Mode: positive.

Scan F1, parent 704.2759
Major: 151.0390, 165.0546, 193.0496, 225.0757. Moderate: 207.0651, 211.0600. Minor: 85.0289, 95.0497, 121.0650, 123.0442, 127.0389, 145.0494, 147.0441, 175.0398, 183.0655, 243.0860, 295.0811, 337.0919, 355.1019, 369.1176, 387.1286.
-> [M+NH4]+, C31H42O17, CC=C1C(OC2OC(CO)C(O)C(O)C2O)OC=C(C(=O)OC)C1CC(=O)OCC1OC(OCCc2ccc(O)cc2)C(O)C(O)C1O, Nuezhenide [level 2] Stereochemistry is not determined. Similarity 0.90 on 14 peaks. RT 4.7 min.

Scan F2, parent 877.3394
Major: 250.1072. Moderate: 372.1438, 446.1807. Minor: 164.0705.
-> Unassigned. RT 4.8 min.

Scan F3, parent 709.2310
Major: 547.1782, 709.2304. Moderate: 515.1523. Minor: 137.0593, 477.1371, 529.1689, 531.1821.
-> [M+Na]+, C31H42O17, CC=C1C(OC2OC(CO)C(O)C(O)C2O)OC=C(C(=O)OC)C1CC(=O)OCC1OC(OCCc2ccc(O)cc2)C(O)C(O)C1O, Nuezhenide [level 2] Regioisomers cannot be ruled out by MS2. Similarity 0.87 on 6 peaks. RT 4.6 min.

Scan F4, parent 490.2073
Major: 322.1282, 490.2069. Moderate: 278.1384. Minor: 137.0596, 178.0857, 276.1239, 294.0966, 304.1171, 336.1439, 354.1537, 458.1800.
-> Level 4: C25H32NO9+. RT 4.9 min.

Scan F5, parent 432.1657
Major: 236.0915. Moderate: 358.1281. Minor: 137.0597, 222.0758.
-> Ion formula C22H26NO8+; adduct and structure open. Estimated probability 0.93. RT 4.7 min.

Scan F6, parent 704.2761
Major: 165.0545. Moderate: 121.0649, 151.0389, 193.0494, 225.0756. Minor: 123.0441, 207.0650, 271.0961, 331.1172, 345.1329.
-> Formula C31H42O17, ion [M+NH4]+. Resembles Nuezhenide (c1cc(CCOC2OC(COC(=O)CC3C(C(=O)OC)=COC(OC4OC(CO)C(O)C(O)C4O)C3=CC)C(O)C(O)C2O)ccc1O) but not peak for peak; possibly an isomer. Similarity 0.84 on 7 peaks. RT 4.6 min.

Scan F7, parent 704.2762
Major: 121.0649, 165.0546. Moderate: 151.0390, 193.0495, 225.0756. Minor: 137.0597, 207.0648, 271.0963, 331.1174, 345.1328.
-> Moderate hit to Nuezhenide, CC=C1C(OC2OC(CO)C(O)C(O)C2O)OC=C(C(=O)OC)C1CC(=O)OCC1OC(OCCc2ccc(O)cc2)C(O)C(O)C1O; C31H42O17 as [M+NH4]+. The formula is firmer than the structure. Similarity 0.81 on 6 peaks. RT 4.6 min.

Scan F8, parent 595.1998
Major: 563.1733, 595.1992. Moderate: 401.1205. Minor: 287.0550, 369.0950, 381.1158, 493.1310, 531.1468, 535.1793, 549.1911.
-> Likely formula C26H36O14 ([M+Na]+, ion C26H36NaO14+). Estimated probability 0.97. RT 4.8 min.

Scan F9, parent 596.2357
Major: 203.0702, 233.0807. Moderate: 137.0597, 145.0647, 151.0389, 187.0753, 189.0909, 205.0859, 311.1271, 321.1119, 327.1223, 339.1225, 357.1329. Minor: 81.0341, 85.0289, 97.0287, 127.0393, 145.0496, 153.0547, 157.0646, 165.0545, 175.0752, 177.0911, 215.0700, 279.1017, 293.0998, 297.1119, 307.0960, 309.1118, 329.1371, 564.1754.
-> Neutral formula C28H34O13 ([M+NH4]+); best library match 8-Hydroxypinoresinol-acetat, SMILES COc1cc(C2OCC3(OC(C)=O)C(c4ccc(OC5OC(CO)C(O)C(O)C5O)c(OC)c4)OCC23)ccc1O. Isomers are not excluded. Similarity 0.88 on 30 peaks. RT 4.8 min.

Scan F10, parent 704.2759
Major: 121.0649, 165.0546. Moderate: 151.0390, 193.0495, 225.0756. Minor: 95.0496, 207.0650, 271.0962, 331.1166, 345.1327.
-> Level 3: C31H42O17 | [M+NH4]+ | Nuezhenide or isomer | CC=C1C(OC2OC(CO)C(O)C(O)C2O)OC=C(C(=O)OC)C1CC(=O)OCC1OC(OCCc2ccc(O)cc2)C(O)C(O)C1O Ambiguous: Excelside b (CC=C1C(OC2OC(COC3OC(CO)C(O)C(O)C3O)C(O)C(O)C2O)OC=C(C(=O)OC)C1CC(=O)OCCc1ccc(O)cc1) fits too. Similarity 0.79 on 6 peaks. RT 4.6 min.

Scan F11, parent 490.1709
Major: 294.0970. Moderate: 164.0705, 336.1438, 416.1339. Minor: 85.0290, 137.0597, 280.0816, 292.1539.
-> Ion formula probably C24H28NO10+. Estimated probability 0.50. RT 4.9 min.

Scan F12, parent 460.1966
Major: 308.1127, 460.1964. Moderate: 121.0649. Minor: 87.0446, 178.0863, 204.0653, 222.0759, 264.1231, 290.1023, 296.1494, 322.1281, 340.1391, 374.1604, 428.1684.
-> Ion formula probably C24H30NO8+. Another ion of the same compound would help confirm this. Estimated probability 0.68. RT 4.7 min.

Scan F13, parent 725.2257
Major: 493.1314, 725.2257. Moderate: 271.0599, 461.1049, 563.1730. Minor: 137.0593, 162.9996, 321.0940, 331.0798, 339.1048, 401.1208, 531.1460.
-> Likely formula C31H42O18 ([M+Na]+, ion C31H42NaO18+). Class: Prenol lipids. Estimated probability 0.98. RT 4.6 min.
Candidates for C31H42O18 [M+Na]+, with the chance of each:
C=CC1C(OC2OC(CO)C(O)C(O)C2O)OC=C(C(=O)OC)C1CC(=O)OCCc1ccc(OC2OC(CO)C(O)C(O)C2O)c(O)c1: 6%
CC=C1C(OC2OC(CO)C(O)C(O)C2O)OC=C(C(=O)OC)C1CC(=O)OCCc1ccc(O)c(OC2OC(CO)C(O)C(O)C2O)c1: 5%
other: 89%

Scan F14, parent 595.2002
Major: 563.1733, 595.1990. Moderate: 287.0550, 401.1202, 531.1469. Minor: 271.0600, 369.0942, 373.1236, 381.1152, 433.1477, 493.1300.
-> Likely formula C26H36O14 ([M+Na]+, ion C26H36NaO14+). Estimated probability 0.97. RT 4.8 min.

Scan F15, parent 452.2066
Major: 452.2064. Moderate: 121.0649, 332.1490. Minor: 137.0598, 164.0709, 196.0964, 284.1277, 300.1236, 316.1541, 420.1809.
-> Likely formula C26H29NO6 ([M+H]+, ion C26H30NO6+). Estimated probability 0.72. RT 4.6 min.

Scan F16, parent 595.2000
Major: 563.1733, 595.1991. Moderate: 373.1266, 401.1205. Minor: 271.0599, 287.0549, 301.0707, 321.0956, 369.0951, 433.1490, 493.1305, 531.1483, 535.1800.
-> Likely formula C26H36O14 ([M+Na]+, ion C26H36NaO14+). Estimated probability 0.96. RT 4.8 min.

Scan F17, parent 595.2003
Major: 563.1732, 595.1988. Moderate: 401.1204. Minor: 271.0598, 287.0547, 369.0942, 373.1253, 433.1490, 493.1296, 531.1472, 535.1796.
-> Likely formula C26H36O14 ([M+Na]+, ion C26H36NaO14+). Estimated probability 0.97. RT 4.8 min.

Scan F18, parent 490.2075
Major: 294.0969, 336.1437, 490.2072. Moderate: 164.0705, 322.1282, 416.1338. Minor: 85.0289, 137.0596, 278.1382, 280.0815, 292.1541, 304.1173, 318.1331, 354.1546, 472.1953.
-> Best formula C25H31NO9 as [M+H]+; not identified further. RT 4.9 min.

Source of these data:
Organism or sample type: Olea europaea
Acquired on: Orbitrap Fusion
Sample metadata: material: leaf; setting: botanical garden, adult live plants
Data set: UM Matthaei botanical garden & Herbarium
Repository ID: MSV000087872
